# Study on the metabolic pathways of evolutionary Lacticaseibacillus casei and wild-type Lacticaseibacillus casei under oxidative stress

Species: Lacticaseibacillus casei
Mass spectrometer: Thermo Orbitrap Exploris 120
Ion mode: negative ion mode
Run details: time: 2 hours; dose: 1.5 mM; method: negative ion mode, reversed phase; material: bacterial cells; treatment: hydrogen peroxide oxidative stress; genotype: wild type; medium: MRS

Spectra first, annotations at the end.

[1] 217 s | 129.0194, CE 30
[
- 57.035 ... 0.078 (C3H5O- (loss of C2O3))
- 85.030 ... 1.000 (C4H5O2- (loss of CO2))
- 101.025 ... 0.124 (C4H5O3- (loss of CO))
- 129.020 ... 0.458 (precursor)
]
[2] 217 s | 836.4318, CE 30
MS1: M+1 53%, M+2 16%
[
- 96.009 ... 0.416 (C4H2NO2-)
- 113.072 ... 0.176 (C5H9N2O-)
- 114.020 ... 1.000 (C4H4NO3-)
- 184.109 ... 0.282 (C8H14N3O2-)
- 210.088 ... 0.334 (C9H12N3O3-)
- 228.099 ... 0.671 (C9H14N3O4-)
- 323.210 ... 0.180
- 414.216 ... 0.150
- 415.219 ... 0.142
- 438.236 ... 0.188
- 439.239 ... 0.138 (C29H31N2O2-)
- 477.283 ... 0.232
- 478.288 ... 0.193 (C20H40N5O8-)
- 608.328 ... 0.229
- 721.405 ... 0.161 (C37H53N8O7-)
- 722.407 ... 0.819
- 819.427 ... 0.155 (C41H57N9O9-•)
- 836.430 ... 0.219 (precursor)
]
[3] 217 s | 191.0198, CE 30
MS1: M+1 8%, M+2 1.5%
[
- 57.035 ... 0.047 (C3H5O-)
- 85.029 ... 0.272 (C4H5O2-)
- 87.009 ... 0.392 (C3H3O3-)
- 102.949 ... 0.067
- 111.009 ... 1.000 (C5H3O3- (loss of CH4O4))
- 129.019 ... 0.079 (C5H5O4- (loss of CH2O3))
- 173.010 ... 0.035 (C6H5O6- (loss of H2O))
- 191.020 ... 0.169 (precursor)
]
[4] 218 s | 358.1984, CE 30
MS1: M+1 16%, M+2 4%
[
- 74.025 ... 0.033
- 129.104 ... 0.032
- 130.087 ... 0.216 (C6H12NO2-)
- 138.092 ... 0.045 (C8H12NO-)
- 166.088 ... 0.062 (C9H12NO2-)
- 183.115 ... 0.048 (C9H15N2O2-)
- 210.077 ... 0.071 (C10H12NO4-)
- 225.161 ... 0.069 (C12H21N2O2-)
- 227.104 ... 0.043 (C10H15N2O4-)
- 235.181 ... 0.058 (C14H23N2O-)
- 242.188 ... 0.045 (C12H24N3O2-)
- 243.171 ... 0.036
- 261.161 ... 0.052 (C15H21N2O2- (loss of CH7NO4))
- 279.172 ... 0.106 (C15H23N2O3- (loss of CH5NO3))
- 314.173 ... 0.057 (C14H24N3O5- (loss of C2H4O))
- 323.161 ... 1.000 (C16H23N2O5- (loss of H2O + NH3))
- 340.190 ... 0.119
]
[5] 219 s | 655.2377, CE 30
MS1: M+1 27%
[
- 85.030 ... 0.055 (C4H5O2-)
- 96.009 ... 0.146 (C4H2NO2-)
- 101.024 ... 0.093 (C4H5O3-)
- 109.017 ... 0.164 (C5H3NO2-•)
- 110.025 ... 0.055 (C5H4NO2-)
- 113.025 ... 0.058 (C5H5O3-)
- 128.035 ... 0.109 (C5H6NO3-)
- 146.061 ... 0.231 (C9H8NO-)
- 153.030 ... 0.117 (C6H5N2O3-)
- 171.042 ... 0.088
- 220.109 ... 1.000 (C11H14N3O2-)
- 240.134 ... 0.074
- 244.061 ... 0.535 (C13H10NO4-)
- 281.114 ... 0.157 (C13H17N2O5-)
- 317.127 ... 0.057
- 374.146 ... 0.086
- 398.099 ... 0.162 (C19H16N3O7-)
- 619.213 ... 0.218
]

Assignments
1 (129.0194): Likely formula C5H6O4 ([M-H]-, ion C5H5O4-).
Chance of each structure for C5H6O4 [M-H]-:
  21% Citraconic acid, CC(=CC(=O)O)C(=O)O
  7% 2-methyl-3,4-dioxobutanoic acid, CC(C(=O)O)C(=O)C=O
  4% O=C1CCC(C(=O)O)O1
  4% 2,5-dioxopentanoic acid, O=CCCC(=O)C(=O)O
  64% not listed
2 (836.4318): Likely formula C41H59N9O10 ([M-H]-, ion C41H58N9O10-).
Chance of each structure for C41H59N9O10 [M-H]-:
  27% CCC(C)C(NC(=O)C1CCCN1C(=O)CNC(=O)C1CCCN1C(=O)C(Cc1ccccc1)NC(=O)C1CCCN1)C(=O)N1CCCC1C(=O)NC(CC(N)=O)C(=O)O
  5% CC(C)CC(NC(=O)C1CCCN1C(=O)CNC(=O)C1CCCN1C(=O)C(Cc1ccccc1)NC(=O)C1CCCN1)C(=O)N1CCCC1C(=O)NC(CC(N)=O)C(=O)O (in silico)
  68% not listed
3 (191.0198): Neutral formula C6H8O7 ([M-H]-); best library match Citric acid, SMILES O=C(O)CC(O)(CC(=O)O)C(=O)O.
4 (358.1984): Likely formula C16H29N3O6 ([M-H]-, ion C16H28N3O6-).
Chance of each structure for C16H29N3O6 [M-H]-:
  8% Asp-Ile-Leu, CCC(C)C(NC(=O)C(N)CC(=O)O)C(=O)NC(CC(C)C)C(=O)O
  6% Asp-Ile-Ile, CCC(C)C(NC(=O)C(NC(=O)C(N)CC(=O)O)C(C)CC)C(=O)O
  6% Asp-Leu-Ile, CCC(C)C(NC(=O)C(CC(C)C)NC(=O)C(N)CC(=O)O)C(=O)O
  80% not listed
5 (655.2377): Likely formula C30H36N6O11 ([M-H]-, ion C30H35N6O11-). Likely class: Polypeptides.
Chance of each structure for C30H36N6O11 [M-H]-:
  21% NCC(=O)NC(Cc1ccccc1)C(=O)NC(CC(=O)O)C(=O)NCC(=O)NC(CC(=O)O)C(=O)NC(Cc1ccccc1)C(=O)O (in silico)
  79% not listed
